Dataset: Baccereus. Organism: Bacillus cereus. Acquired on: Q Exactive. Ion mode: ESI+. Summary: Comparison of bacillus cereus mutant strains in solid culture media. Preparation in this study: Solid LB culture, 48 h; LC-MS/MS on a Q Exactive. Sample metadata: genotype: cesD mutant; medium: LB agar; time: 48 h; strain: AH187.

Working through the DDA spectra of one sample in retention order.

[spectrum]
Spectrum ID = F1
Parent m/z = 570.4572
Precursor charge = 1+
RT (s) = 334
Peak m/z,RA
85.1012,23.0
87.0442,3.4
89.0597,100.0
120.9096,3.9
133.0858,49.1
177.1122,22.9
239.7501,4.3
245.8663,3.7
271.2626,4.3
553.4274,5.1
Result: C29H64NO9+; most likely C29H60O9 as [M+NH4]+. No structure assigned. Likely class: Organooxygen compounds. (p = 0.92).
Assigned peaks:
271.2626: C17H35O2+
177.1122: C8H17O4+
133.0858: C6H13O3+
89.0597: C4H9O2+
85.1012: C6H13+
Candidates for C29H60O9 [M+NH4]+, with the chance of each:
CCCCCCCCCCCC(C)OCCOCCOCCOCCOCCOCCOCCOCCO: 0.26
CCCCCCCCCCCCCOCCOCCOCCOCCOCCOCCOCCOCCO: 0.14
CCCCCCCCCCC(CC)OCCOCCOCCOCCOCCOCCOCCOCCO (in silico): 0.04
CCCCCCC(CCCCCC)OCCOCCOCCOCCOCCOCCOCCOCCO (in silico): 0.03
something else: 0.53

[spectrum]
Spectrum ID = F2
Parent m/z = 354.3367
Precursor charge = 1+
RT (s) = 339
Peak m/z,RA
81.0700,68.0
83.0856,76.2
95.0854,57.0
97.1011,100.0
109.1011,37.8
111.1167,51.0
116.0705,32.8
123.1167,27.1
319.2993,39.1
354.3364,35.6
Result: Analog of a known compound (NCCCCCCCCCCCCCCCC(=O)C1CCCCC1); mass difference +15.9949, +O. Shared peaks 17, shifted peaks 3. So [M+H]+ of C22H43NO2. The formula is firmer than the structure.
Assigned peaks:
354.3364: precursor
319.2993: C22H39O+ (loss of H2O + NH3)
123.1167: C9H15+
116.0705: C5H10NO2+
111.1167: C8H15+
109.1011: C8H13+
97.1011: C7H13+
95.0854: C7H11+
83.0856: C6H11+
81.0700: C6H9+

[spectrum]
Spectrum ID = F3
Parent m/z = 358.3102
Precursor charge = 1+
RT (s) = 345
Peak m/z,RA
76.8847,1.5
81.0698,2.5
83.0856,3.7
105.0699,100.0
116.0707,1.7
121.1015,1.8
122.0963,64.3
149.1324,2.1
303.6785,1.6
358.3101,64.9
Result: C24H40NO+; most likely C24H39NO as [M+H]+. No structure assigned. (p = 0.97).
Assigned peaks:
358.3101: precursor
122.0963: C8H12N+
105.0699: C8H9+

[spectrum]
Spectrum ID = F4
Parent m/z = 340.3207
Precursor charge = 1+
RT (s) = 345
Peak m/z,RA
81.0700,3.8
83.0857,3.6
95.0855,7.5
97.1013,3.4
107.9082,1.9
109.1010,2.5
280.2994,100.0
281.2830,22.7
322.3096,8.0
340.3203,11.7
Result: C21H42NO2+; most likely C21H41NO2 as [M+H]+. No structure assigned. (p = 0.92).
Assigned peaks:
340.3203: precursor
322.3096: C21H40NO+ (loss of H2O)
281.2830: C19H37O+ (loss of C2H5NO)
280.2994: C19H38N+ (loss of C2H4O2)
95.0855: C7H11+

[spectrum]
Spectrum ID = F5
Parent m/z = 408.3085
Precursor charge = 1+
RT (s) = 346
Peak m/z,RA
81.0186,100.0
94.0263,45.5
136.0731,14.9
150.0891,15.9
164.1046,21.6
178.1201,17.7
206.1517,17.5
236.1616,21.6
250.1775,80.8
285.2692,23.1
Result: Ion formula C22H43NNaO4+; adduct and structure open. Another ion of the same compound would help confirm this. (p = 0.90).
Assigned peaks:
250.1775: C13H25NNaO2+
236.1616: C12H23NNaO2+
206.1517: C11H21NNaO+
178.1201: C9H17NNaO+
164.1046: C8H15NNaO+
150.0891: C7H13NNaO+
136.0731: C6H11NNaO+
94.0263: C3H5NNaO+
81.0186: CH5O4+

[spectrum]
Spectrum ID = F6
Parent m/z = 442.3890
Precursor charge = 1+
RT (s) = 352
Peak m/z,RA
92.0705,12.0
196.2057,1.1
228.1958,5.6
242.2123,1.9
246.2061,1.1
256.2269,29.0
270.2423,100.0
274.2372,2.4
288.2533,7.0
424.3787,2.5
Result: C26H52NO4+; most likely C26H51NO4 as [M+H]+. No structure assigned. Likely class: Fatty Acyls. (p = 0.97).
Assigned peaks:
288.2533: C16H34NO3+
270.2423: C16H32NO2+
256.2269: C15H30NO2+
228.1958: C13H26NO2+
92.0705: C3H10NO2+

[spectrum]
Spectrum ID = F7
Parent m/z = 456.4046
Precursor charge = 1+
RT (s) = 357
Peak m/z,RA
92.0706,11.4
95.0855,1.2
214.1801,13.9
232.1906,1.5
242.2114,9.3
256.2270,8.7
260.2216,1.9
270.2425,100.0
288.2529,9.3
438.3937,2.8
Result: Ion formula C27H54NO4+; adduct and structure open. (p = 0.95).
Assigned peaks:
288.2529: C16H34NO3+
270.2425: C16H32NO2+
256.2270: C15H30NO2+
242.2114: C14H28NO2+
214.1801: C12H24NO2+
92.0706: C3H10NO2+

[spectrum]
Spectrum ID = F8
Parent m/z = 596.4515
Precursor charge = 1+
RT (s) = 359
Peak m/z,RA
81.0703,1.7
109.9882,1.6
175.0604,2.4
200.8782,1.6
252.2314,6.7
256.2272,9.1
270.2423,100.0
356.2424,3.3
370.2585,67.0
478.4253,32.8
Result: Formula only (level 4): ion C34H62NO7+; adduct uncertain.
Assigned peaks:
478.4253: C30H56NO3+
370.2585: C20H36NO5+
270.2423: C16H32NO2+
256.2272: C15H30NO2+
252.2314: C16H30NO+

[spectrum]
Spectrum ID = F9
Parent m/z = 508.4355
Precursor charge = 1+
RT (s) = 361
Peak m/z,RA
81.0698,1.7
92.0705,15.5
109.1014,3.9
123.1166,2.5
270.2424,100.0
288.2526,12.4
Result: Formula only (level 4): ion C31H58NO4+; adduct uncertain.
Assigned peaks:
288.2526: C16H34NO3+
270.2424: C16H32NO2+
92.0705: C3H10NO2+

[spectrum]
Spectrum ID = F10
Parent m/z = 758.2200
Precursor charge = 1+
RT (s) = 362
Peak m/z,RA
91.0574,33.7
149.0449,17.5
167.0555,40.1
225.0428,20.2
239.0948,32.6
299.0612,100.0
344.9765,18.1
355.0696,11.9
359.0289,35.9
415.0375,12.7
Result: No annotation.

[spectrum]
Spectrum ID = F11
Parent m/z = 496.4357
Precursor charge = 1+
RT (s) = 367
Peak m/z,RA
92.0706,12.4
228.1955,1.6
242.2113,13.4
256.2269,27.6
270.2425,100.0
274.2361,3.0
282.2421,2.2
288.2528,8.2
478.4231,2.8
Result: Formula only (level 4): C30H57NO4, [M+H]+.
Assigned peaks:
288.2528: C16H34NO3+
270.2425: C16H32NO2+
256.2269: C15H30NO2+
242.2113: C14H28NO2+
92.0706: C3H10NO2+

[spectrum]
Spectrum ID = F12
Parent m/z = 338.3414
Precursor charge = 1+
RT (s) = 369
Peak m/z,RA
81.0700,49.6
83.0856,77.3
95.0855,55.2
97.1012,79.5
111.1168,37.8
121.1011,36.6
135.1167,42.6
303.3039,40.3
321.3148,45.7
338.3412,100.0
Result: Ion formula C22H44NO+; adduct and structure open. Likely class: Fatty Acyls. May be an in-source fragment. (p = 1.00).
Assigned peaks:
338.3412: precursor
321.3148: C22H41O+ (loss of NH3)
303.3039: C22H39+ (loss of H2O + NH3)
135.1167: C10H15+
121.1011: C9H13+
111.1168: C8H15+
97.1012: C7H13+
95.0855: C7H11+
83.0856: C6H11+
81.0700: C6H9+

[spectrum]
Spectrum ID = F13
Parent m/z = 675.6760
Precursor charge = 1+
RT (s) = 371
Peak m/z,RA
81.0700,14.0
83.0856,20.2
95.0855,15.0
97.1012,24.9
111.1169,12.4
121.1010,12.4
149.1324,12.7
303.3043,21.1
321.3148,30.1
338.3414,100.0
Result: Ion formula C44H87N2O2+; adduct and structure open. Likely class: Fatty Acyls. (p = 0.99).
Assigned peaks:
338.3414: C22H44NO+
321.3148: C22H41O+
303.3043: C22H39+
149.1324: C11H17+
121.1010: C9H13+
111.1169: C8H15+
97.1012: C7H13+
95.0855: C7H11+
83.0856: C6H11+
81.0700: C6H9+

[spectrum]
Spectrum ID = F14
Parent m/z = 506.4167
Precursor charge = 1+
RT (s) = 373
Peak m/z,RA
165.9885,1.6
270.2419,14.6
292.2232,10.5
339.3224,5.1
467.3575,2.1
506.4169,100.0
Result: Ion formula C29H57NNaO4+; adduct and structure open. Another ion of the same compound would help confirm this. (p = 0.91).
Assigned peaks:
506.4169: precursor
292.2232: C16H31NNaO2+
270.2419: C16H32NO2+

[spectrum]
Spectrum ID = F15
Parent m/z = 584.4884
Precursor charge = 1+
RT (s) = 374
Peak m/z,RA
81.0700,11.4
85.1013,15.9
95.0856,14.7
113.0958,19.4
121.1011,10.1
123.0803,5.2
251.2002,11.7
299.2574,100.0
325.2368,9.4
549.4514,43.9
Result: Ion formula probably C34H66NO6+. (p = 0.51).
Assigned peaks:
549.4514: C34H61O5+ (loss of H2O + NH3)
325.2368: C19H33O4+
299.2574: C18H35O3+
251.2002: C16H27O2+
123.0803: C8H11O+
121.1011: C9H13+
113.0958: C7H13O+
95.0856: C7H11+
85.1013: C6H13+
81.0700: C6H9+

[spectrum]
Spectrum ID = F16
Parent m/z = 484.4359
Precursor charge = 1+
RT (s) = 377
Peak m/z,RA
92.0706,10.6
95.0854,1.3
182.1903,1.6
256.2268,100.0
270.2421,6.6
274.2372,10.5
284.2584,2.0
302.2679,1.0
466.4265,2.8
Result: Ion formula C29H58NO4+; adduct and structure open. (p = 1.00).
Assigned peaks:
274.2372: C15H32NO3+
270.2421: C16H32NO2+
256.2268: C15H30NO2+
92.0706: C3H10NO2+

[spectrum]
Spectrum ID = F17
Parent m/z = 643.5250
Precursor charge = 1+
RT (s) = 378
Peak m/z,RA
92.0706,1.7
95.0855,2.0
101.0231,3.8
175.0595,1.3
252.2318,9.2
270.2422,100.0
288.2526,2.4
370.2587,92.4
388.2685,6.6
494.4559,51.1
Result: C36H71N2O7+; most likely C36H67NO7 as [M+NH4]+. No structure assigned. Likely class: Fatty Acyls. (p = 0.95).
Assigned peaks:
494.4559: C31H60NO3+
388.2685: C20H38NO6+
370.2587: C20H36NO5+
270.2422: C16H32NO2+
252.2318: C16H30NO+
Candidates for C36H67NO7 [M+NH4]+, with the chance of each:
CCCCCCCCCCCCCCCC(=O)OCC(COC(=O)CCC(=O)O)NC(=O)CCCCCCCCCCCC (in silico): 0.13
something else: 0.87

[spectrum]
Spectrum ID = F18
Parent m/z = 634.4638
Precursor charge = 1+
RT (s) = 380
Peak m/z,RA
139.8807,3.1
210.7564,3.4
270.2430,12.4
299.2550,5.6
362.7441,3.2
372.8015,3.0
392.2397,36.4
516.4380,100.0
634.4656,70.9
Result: C35H65NNaO7+; most likely C35H65NO7 as [M+Na]+. No structure assigned. Another ion of the same compound would help confirm this. (p = 0.92).
Assigned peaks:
634.4656: precursor
516.4380: C31H59NNaO3+
392.2397: C20H35NNaO5+
270.2430: C16H32NO2+

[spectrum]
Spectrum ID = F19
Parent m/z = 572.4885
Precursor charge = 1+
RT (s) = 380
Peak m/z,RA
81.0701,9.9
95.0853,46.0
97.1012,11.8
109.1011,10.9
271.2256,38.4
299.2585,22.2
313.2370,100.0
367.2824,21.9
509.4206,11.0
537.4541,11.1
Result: Ion formula probably C33H66NO6+.
Assigned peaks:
509.4206: C31H57O5+ (loss of C2H9NO)
313.2370: C18H33O4+
299.2585: C18H35O3+
271.2256: C16H31O3+
109.1011: C8H13+
97.1012: C7H13+
95.0853: C7H11+
81.0701: C6H9+

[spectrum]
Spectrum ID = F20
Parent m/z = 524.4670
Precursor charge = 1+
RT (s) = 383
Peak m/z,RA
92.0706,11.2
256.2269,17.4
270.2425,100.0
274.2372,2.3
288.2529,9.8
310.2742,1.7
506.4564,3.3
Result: C32H62NO4+; most likely C32H61NO4 as [M+H]+. No structure assigned. (p = 0.75).
Assigned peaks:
288.2529: C16H34NO3+
270.2425: C16H32NO2+
256.2269: C15H30NO2+
92.0706: C3H10NO2+
